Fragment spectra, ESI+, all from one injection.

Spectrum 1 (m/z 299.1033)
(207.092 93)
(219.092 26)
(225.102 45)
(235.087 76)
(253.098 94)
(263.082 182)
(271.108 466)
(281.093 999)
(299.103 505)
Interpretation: C16H15N2O4+; most likely C16H14N2O4 as [M+H]+. No structure assigned. Observed at 316 s.
Peak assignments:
m/z 299.103 C16H15N2O4+ precursor
m/z 281.093 C16H13N2O3+ (H2O lost)
m/z 271.108 C15H15N2O3+ (CO lost)
m/z 263.082 C16H11N2O2+ (2 H2O lost)
m/z 253.098 C15H13N2O2+ (CH2O2 lost)
m/z 235.087 C15H11N2O+ (CH2O2 + H2O lost)
m/z 225.102 C14H13N2O+ (C2H2O3 lost)
m/z 207.092 C14H11N2+ (C2H4O4 lost)
Candidates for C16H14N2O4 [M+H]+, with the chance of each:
O=C(O)CCCc1nc(C(=O)O)cc2c1[nH]c1ccccc12 (in silico), p=0.17
something else, p=0.83

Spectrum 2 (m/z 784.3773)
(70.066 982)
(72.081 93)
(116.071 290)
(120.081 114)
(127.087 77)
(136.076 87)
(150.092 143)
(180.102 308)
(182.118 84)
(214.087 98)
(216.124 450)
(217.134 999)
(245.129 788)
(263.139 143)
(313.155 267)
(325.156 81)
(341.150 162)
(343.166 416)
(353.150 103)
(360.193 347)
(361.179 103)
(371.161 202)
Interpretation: The ion is C39H54N5O12+. Observed at 320 s.
Peak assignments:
m/z 371.161 C20H23N2O5+
m/z 361.179 C22H23N3O2+•
m/z 360.193 C19H26N3O4+
m/z 353.150 C20H21N2O4+
m/z 343.166 C19H23N2O4+
m/z 341.150 C19H21N2O4+
m/z 325.156 C19H21N2O3+
m/z 313.155 C18H21N2O3+
m/z 263.139 C14H19N2O3+
m/z 245.129 C14H17N2O2+
m/z 217.134 C13H17N2O+
m/z 216.124 C10H18NO4+
m/z 214.087 C13H12NO2+
m/z 182.118 C10H16NO2+
m/z 180.102 C10H14NO2+
m/z 150.092 C9H12NO+
m/z 136.076 C8H10NO+
m/z 127.087 C6H11N2O+
m/z 120.081 C8H10N+
m/z 116.071 C5H10NO2+
m/z 72.081 C4H10N+
m/z 70.066 C4H8N+

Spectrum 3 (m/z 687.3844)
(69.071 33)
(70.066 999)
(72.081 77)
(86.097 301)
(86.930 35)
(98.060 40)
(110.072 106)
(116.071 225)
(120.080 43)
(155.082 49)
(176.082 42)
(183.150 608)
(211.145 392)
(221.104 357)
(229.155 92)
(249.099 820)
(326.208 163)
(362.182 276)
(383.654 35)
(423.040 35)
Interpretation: C33H51N8O8+; most likely C33H50N8O8 as [M+H]+. No structure assigned. Likely class: Polypeptides. Observed at 324 s.
Peak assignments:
m/z 362.182 C16H28NO8+
m/z 249.099 C11H13N4O3+
m/z 229.155 C11H21N2O3+
m/z 221.104 C10H13N4O2+
m/z 211.145 C11H19N2O2+
m/z 183.150 C10H19N2O+
m/z 176.082 C9H10N3O+
m/z 155.082 C7H11N2O2+
m/z 116.071 C5H10NO2+
m/z 110.072 C5H8N3+
m/z 86.097 C5H12N+
m/z 72.081 C4H10N+
m/z 70.066 C4H8N+

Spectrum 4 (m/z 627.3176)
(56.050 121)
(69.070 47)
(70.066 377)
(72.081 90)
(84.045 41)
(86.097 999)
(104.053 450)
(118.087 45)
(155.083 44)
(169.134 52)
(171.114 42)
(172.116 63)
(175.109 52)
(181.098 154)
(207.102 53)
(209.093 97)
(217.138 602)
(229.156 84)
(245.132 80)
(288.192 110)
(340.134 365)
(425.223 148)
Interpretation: C28H47N6O8S+; most likely C28H46N6O8S as [M+H]+. No structure assigned. Likely class: Polypeptides. Observed at 365 s.
Peak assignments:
m/z 425.223 C20H33N4O4S+
m/z 288.192 C13H26N3O4+
m/z 229.156 C11H21N2O3+
m/z 217.138 C10H21N2OS+
m/z 209.093 C10H13N2O3+
m/z 181.098 C9H13N2O2+
m/z 175.109 C7H15N2O3+
m/z 172.116 C9H18NS+
m/z 171.114 C8H15N2O2+
m/z 169.134 C9H17N2O+
m/z 155.083 C7H11N2O2+
m/z 118.087 C5H12NO2+
m/z 104.053 C4H10NS+
m/z 86.097 C5H12N+
m/z 84.045 C4H6NO+
m/z 72.081 C4H10N+
m/z 70.066 C4H8N+
m/z 69.070 C5H9+
m/z 56.050 C3H6N+
Candidates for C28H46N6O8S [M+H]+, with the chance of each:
CCC(C)C(NC(=O)C(CCSC)NC(=O)C1CCCN1C(=O)C1CCC(=O)N1)C(=O)NCC(=O)NC(C(=O)O)C(C)C (in silico), p=0.18
something else, p=0.82

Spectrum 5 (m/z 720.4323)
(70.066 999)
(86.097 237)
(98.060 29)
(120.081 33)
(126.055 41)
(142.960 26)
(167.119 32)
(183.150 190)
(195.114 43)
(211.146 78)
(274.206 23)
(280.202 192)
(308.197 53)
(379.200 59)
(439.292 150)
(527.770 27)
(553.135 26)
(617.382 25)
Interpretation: C35H58N7O9+; most likely C35H57N7O9 as [M+H]+. No structure assigned. Likely class: Polypeptides. Observed at 427 s.
Peak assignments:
m/z 308.197 C16H26N3O3+
m/z 280.202 C15H26N3O2+
m/z 211.146 C11H19N2O2+
m/z 195.114 C10H15N2O2+
m/z 183.150 C10H19N2O+
m/z 126.055 C6H8NO2+
m/z 86.097 C5H12N+
m/z 70.066 C4H8N+

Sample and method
Species: Bacteroides thetaiotaomicron
Instrument: Q Exactive
Preparation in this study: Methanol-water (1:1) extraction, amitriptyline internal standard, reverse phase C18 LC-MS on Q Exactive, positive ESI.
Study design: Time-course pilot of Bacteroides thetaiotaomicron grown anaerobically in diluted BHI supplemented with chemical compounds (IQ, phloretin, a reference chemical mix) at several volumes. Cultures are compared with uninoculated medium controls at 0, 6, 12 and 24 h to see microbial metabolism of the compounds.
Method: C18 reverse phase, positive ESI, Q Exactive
Material: culture supernatant
Dose: 10 uL
Extract: methanol-water (1:1)
Treatment: IQ
Setting: anaerobic
Time: 24 h
Medium: diluted BHI
Strain: VPI-5482
Title: Bacteroides thetaiotaomicron
